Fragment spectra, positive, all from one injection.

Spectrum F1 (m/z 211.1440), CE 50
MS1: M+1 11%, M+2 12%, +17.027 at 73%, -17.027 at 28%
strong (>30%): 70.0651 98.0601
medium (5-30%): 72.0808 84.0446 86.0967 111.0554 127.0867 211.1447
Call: Ion formula C11H19N2O2+; adduct and structure open. Likely class: Carboxylic acids and derivatives. It comes off at 904 s.
Peak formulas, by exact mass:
- 70.0651 C4H8N+
- 72.0808 C4H10N+
- 84.0446 C4H6NO+
- 86.0967 C5H12N+
- 98.0601 C5H8NO+
- 111.0554 C5H7N2O+
- 127.0867 C6H11N2O+ (loss of C5H8O)
- 211.1447 precursor

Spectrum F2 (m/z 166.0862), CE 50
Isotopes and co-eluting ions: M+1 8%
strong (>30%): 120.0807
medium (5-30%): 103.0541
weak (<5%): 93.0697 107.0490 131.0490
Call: [M+H]+ of Phenylalanine (C9H11NO2); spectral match. NC(Cc1ccccc1)C(=O)O. Belongs to Carboxylic acids and derivatives. It comes off at 905 s.
Peak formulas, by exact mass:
- 93.0697 C7H9+ (loss of C2H3NO2)
- 103.0541 C8H7+ (loss of CH5NO2)
- 107.0490 C7H7O+ (loss of C2H5NO)
- 120.0807 C8H10N+ (loss of CH2O2)
- 131.0490 C9H7O+ (loss of H2O + NH3)

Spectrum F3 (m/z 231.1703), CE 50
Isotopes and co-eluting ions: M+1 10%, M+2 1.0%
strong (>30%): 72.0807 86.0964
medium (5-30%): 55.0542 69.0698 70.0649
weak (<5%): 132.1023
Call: Level 2: ValylIsoleucine | C11H22N2O3 | [M+H]+ | CCC(C)C(NC(=O)C(N)C(C)C)C(=O)O Isomers are not excluded. Belongs to Carboxylic acids and derivatives. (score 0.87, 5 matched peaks). It comes off at 905 s.
Peak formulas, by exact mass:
- 55.0542 C4H7+
- 70.0649 C4H8N+
- 72.0807 C4H10N+
- 86.0964 C5H12N+
- 132.1023 C6H14NO2+ (loss of C5H9NO)

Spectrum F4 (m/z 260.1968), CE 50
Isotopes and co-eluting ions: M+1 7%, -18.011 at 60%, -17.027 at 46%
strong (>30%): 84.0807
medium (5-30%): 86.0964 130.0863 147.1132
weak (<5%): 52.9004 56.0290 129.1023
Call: H-Lys-Leu-OH, C12H25N3O3, [M+H]+, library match (level 2). SMILES CC(C)CC(NC(=O)C(N)CCCCN)C(=O)O The isomer Lysyl-Isoleucine (CCC(C)C(NC(=O)C(N)CCCCN)C(=O)O) fits about as well. Belongs to Carboxylic acids and derivatives. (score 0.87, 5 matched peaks). It comes off at 905 s.
Peak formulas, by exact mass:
- 84.0807 C5H10N+
- 86.0964 C5H12N+
- 129.1023 C6H13N2O+
- 130.0863 C6H12NO2+
- 147.1132 C6H15N2O2+

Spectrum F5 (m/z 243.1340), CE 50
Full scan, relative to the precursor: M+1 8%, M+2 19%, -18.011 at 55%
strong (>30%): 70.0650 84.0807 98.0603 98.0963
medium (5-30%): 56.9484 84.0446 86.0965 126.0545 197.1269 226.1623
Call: Ion formula C11H19N2O4+; adduct and structure open. It comes off at 905 s.
Peak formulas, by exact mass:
- 70.0650 C4H8N+
- 84.0446 C4H6NO+
- 84.0807 C5H10N+
- 86.0965 C5H12N+
- 98.0603 C5H8NO+
- 98.0963 C6H12N+
- 126.0545 C6H8NO2+

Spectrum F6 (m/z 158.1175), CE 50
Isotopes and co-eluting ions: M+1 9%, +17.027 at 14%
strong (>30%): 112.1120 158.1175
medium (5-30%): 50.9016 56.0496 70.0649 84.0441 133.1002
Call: C8H16NO2+; most likely C8H15NO2 as [M+H]+. No structure assigned. Likely class: Carboxylic acids and derivatives. It comes off at 905 s.
Peak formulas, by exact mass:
- 56.0496 C3H6N+
- 70.0649 C4H8N+ (loss of C4H8O2)
- 84.0441 C4H6NO+ (loss of C4H10O)
- 112.1120 C7H14N+ (loss of CH2O2)
- 158.1175 precursor
Candidates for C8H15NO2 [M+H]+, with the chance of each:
- 0.18 2-(ethenylamino)-4-methylpentanoic acid, C=CNC(CC(C)C)C(=O)O
- 0.09 2-methyl-4-(2-methylpropyl)-1,3-oxazolidin-5-one, CC(C)CC1NC(C)OC1=O
- 0.06 2-(pentylideneamino)propanoic acid, CCCCC=NC(C)C(=O)O
- 0.05 C=CNC(C(=O)O)C(C)CC (in silico)
- 0.62 none of these

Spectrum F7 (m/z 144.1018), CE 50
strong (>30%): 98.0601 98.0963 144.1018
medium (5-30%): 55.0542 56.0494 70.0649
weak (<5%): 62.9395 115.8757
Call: Ion formula C7H14NO2+; adduct and structure open. It comes off at 905 s.
Peak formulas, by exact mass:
- 55.0542 C4H7+ (loss of C3H7NO2)
- 56.0494 C3H6N+ (loss of C4H8O2)
- 70.0649 C4H8N+ (loss of C3H6O2)
- 98.0601 C5H8NO+ (loss of C2H6O)
- 98.0963 C6H12N+ (loss of CH2O2)
- 144.1018 precursor

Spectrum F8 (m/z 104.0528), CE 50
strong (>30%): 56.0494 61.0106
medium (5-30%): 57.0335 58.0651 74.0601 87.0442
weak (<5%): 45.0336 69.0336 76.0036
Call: Ion formula C4H10NS+; adduct and structure open. Possibly formed in the source. It comes off at 905 s.
Peak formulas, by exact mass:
- 56.0494 C3H6N+ (loss of CH4S)
- 58.0651 C3H8N+ (loss of CH2S)
- 61.0106 C2H5S+ (loss of C2H5N)

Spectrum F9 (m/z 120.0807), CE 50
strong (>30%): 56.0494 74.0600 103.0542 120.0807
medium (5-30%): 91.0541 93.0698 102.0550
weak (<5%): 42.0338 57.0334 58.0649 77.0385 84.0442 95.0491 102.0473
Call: Ion formula C8H10N+; adduct and structure open. Possibly formed in the source. It comes off at 906 s.
Peak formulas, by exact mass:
- 42.0338 C2H4N+ (loss of C6H6)
- 56.0494 C3H6N+ (loss of C5H4)
- 77.0385 C6H5+ (loss of C2H5N)
- 91.0541 C7H7+ (loss of CH3N)
- 93.0698 C7H9+ (loss of HCN)
- 103.0542 C8H7+ (loss of NH3)
- 120.0807 precursor

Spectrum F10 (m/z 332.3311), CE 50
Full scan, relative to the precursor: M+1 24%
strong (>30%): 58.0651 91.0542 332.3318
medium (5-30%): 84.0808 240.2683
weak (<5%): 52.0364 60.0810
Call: Ion formula C23H42N+; adduct and structure open. Likely class: Benzene and substituted derivatives. It comes off at 906 s.
Peak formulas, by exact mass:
- 58.0651 C3H8N+
- 84.0808 C5H10N+
- 91.0542 C7H7+
- 240.2683 C16H34N+ (loss of C7H8)
- 332.3318 precursor

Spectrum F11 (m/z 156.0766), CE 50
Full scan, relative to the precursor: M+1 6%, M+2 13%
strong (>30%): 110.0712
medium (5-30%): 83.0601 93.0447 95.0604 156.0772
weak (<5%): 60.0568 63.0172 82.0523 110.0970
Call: Level 2: histidine | C6H9N3O2 | [M+H]+ | NC(Cc1cnc[nH]1)C(=O)O. Class: Organic acids and derivatives / Carboxylic acids and derivatives. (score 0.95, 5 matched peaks). It comes off at 906 s.
Peak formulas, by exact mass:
- 83.0601 C4H7N2+ (*Cc1cnc[nH]1)
- 93.0447 C5H5N2+ (loss of CH5NO2)
- 95.0604 C5H7N2+ (loss of CH3NO2)
- 110.0712 C5H8N3+ histidine immonium
- 156.0772 precursor

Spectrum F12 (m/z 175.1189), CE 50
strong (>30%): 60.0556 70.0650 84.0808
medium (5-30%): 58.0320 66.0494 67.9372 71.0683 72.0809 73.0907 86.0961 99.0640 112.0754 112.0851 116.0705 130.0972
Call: C6H14N4O2, [M+H]+: Arginine or an isomer (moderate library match). N=C(N)NCCCC(N)C(=O)O. (Organic acids and derivatives > Carboxylic acids and derivatives). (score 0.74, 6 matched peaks). It comes off at 906 s.
Peak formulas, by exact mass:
- 70.0650 C4H8N+
- 72.0809 C4H10N+
- 116.0705 C5H10NO2+ (loss of CH5N3)
- 130.0972 C5H12N3O+ (loss of CH3NO)

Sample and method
Species: Escherichia coli
Mass spectrometer: Thermo Orbitrap Exploris 240
Sample: material: culture supernatant; time: 2 h; dose: 4x MIC; strain: clinical isolate
Dataset: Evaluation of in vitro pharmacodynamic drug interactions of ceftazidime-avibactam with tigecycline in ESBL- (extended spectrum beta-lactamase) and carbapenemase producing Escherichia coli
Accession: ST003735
